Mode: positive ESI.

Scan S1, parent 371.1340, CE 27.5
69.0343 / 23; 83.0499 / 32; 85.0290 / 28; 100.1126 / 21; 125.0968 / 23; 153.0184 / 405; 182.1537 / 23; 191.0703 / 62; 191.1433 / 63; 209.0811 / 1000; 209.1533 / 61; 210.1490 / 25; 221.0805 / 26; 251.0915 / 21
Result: C17H23O9+; most likely C17H22O9 as [M+H]+. No structure assigned. Confidence 0.98.
Peak formulas, by exact mass: 153.0184 C7H5O4+ | 191.0703 C11H11O3+ | 191.1433 C13H19O+ | 209.0811 C11H13O4+ | 209.1533 C13H21O2+

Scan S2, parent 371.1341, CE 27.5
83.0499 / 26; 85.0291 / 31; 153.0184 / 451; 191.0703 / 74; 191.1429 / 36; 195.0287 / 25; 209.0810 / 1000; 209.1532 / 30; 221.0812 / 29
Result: C17H23O9+; most likely C17H22O9 as [M+H]+. No structure assigned. Confidence 0.99.
Peak formulas, by exact mass: 153.0184 C7H5O4+ | 191.0703 C11H11O3+ | 209.0810 C11H13O4+

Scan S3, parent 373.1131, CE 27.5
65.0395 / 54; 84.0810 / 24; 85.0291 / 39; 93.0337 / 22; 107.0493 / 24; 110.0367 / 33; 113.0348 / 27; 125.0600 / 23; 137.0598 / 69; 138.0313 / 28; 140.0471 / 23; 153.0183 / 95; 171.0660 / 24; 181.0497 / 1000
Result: C16H21O10+; most likely C16H20O10 as [M+H]+. No structure assigned. Class: Organooxygen compounds. Confidence 0.95.
Peak formulas, by exact mass: 65.0395 C5H5+ | 137.0598 C8H9O2+ | 153.0183 C7H5O4+ | 181.0497 C9H9O4+
Chance of each structure for C16H20O10 [M+H]+: COc1cc(C(=O)OC2(C(=O)O)CC(O)C(O)C(O)C2)cc(OC)c1O: 10% | COc1cc(C(=O)OC2CC(O)(C(=O)O)CC(O)C2O)cc(OC)c1O (in silico): 5% | something else: 85%

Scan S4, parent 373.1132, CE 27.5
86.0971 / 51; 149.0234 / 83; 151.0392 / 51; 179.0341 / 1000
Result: C16H21O10+; most likely C16H20O10 as [M+H]+. No structure assigned. Confidence 0.98.
Peak formulas, by exact mass: 149.0234 C8H5O3+ | 151.0392 C8H7O3+ | 179.0341 C9H7O4+

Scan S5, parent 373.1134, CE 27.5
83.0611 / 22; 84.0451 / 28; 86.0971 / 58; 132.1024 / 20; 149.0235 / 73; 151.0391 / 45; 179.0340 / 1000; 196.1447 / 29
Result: C16H21O10+; most likely C16H20O10 as [M+H]+. No structure assigned. Confidence 0.98.
Peak formulas, by exact mass: 149.0235 C8H5O3+ | 151.0391 C8H7O3+ | 179.0340 C9H7O4+

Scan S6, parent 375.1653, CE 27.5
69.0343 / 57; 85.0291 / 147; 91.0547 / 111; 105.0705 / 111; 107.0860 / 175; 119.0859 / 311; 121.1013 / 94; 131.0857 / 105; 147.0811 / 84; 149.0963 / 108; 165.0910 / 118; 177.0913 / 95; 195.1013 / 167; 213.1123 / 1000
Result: C17H27O9+; most likely C17H26O9 as [M+H]+. No structure assigned. Confidence 0.97.
Peak formulas, by exact mass: 69.0343 C4H5O+ | 85.0291 C4H5O2+ | 91.0547 C7H7+ | 105.0705 C8H9+ | 107.0860 C8H11+ | 119.0859 C9H11+ | 121.1013 C9H13+ | 131.0857 C10H11+ | 147.0811 C10H11O+ | 149.0963 C10H13O+ | 165.0910 C10H13O2+ | 177.0913 C11H13O2+ | 195.1013 C11H15O3+ | 213.1123 C11H17O4+

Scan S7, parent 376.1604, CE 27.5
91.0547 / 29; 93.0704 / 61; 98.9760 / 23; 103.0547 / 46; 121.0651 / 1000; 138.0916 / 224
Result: Ion formula probably C16H26NO9+. Confidence 0.57.
Peak formulas, by exact mass: 93.0704 C7H9+ | 103.0547 C8H7+ | 121.0651 C8H9O+ | 138.0916 C8H12NO+

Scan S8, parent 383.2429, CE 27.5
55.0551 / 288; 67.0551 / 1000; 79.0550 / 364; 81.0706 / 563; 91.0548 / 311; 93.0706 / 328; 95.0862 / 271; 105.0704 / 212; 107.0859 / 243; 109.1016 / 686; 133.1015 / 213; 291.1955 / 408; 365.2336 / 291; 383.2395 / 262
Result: Ion formula C21H35O6+; adduct and structure open. Confidence 1.00.
Peak formulas, by exact mass: 55.0551 C4H7+ | 67.0551 C5H7+ | 79.0550 C6H7+ | 81.0706 C6H9+ | 91.0548 C7H7+ | 93.0706 C7H9+ | 95.0862 C7H11+ | 105.0704 C8H9+ | 107.0859 C8H11+ | 109.1016 C8H13+ | 133.1015 C10H13+ | 291.1955 C18H27O3+ (loss of C3H8O3) | 365.2336 C21H33O5+ (loss of H2O) | 383.2395 C21H35O6+ precursor

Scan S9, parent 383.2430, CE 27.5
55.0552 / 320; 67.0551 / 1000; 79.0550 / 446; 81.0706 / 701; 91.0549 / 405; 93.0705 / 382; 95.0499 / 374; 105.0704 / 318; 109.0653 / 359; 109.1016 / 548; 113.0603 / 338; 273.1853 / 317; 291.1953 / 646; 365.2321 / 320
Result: Ion formula C21H35O6+; adduct and structure open. Confidence 1.00.
Peak formulas, by exact mass: 55.0552 C4H7+ | 67.0551 C5H7+ | 79.0550 C6H7+ | 81.0706 C6H9+ | 91.0549 C7H7+ | 93.0705 C7H9+ | 95.0499 C6H7O+ | 105.0704 C8H9+ | 109.0653 C7H9O+ | 109.1016 C8H13+ | 113.0603 C6H9O2+ | 273.1853 C18H25O2+ | 291.1953 C18H27O3+ (loss of C3H8O3) | 365.2321 C21H33O5+ (loss of H2O)

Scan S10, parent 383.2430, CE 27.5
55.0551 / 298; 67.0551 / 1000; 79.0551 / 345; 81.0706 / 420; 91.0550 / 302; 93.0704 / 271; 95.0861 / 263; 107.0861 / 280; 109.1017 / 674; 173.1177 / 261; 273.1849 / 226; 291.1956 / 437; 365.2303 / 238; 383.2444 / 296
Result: Ion formula C21H35O6+; adduct and structure open. Confidence 1.00.
Peak formulas, by exact mass: 55.0551 C4H7+ | 67.0551 C5H7+ | 79.0551 C6H7+ | 81.0706 C6H9+ | 91.0550 C7H7+ | 93.0704 C7H9+ | 95.0861 C7H11+ | 107.0861 C8H11+ | 109.1017 C8H13+ | 173.1177 C9H17O3+ | 273.1849 C18H25O2+ | 291.1956 C18H27O3+ (loss of C3H8O3) | 383.2444 C21H35O6+ precursor

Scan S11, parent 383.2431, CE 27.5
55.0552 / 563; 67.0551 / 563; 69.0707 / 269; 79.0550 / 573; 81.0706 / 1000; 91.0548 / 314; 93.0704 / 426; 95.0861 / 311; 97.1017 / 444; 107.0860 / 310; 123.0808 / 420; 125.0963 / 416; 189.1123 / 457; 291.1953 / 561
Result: Ion formula C21H35O6+; adduct and structure open. Confidence 1.00.
Peak formulas, by exact mass: 55.0552 C4H7+ | 67.0551 C5H7+ | 69.0707 C5H9+ | 79.0550 C6H7+ | 81.0706 C6H9+ | 91.0548 C7H7+ | 93.0704 C7H9+ | 95.0861 C7H11+ | 97.1017 C7H13+ | 107.0860 C8H11+ | 123.0808 C8H11O+ | 125.0963 C8H13O+ | 189.1123 C9H17O4+ | 291.1953 C18H27O3+ (loss of C3H8O3)

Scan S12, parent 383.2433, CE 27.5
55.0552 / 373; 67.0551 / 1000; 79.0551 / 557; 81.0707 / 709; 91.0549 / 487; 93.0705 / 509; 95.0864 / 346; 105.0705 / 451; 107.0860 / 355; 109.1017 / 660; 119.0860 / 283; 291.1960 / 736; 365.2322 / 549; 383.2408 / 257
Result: Ion formula C21H35O6+; adduct and structure open. Confidence 1.00.
Peak formulas, by exact mass: 55.0552 C4H7+ | 67.0551 C5H7+ | 79.0551 C6H7+ | 81.0707 C6H9+ | 91.0549 C7H7+ | 93.0705 C7H9+ | 95.0864 C7H11+ | 105.0705 C8H9+ | 107.0860 C8H11+ | 109.1017 C8H13+ | 119.0860 C9H11+ | 291.1960 C18H27O3+ (loss of C3H8O3) | 365.2322 C21H33O5+ (loss of H2O) | 383.2408 C21H35O6+ precursor

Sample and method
Organism listed for the study: Calliandra haematocephala
Instrument: Q Exactive
Data set: Reference metabolome of Calliandra haematocephala, several tissues, redundant spectra removed
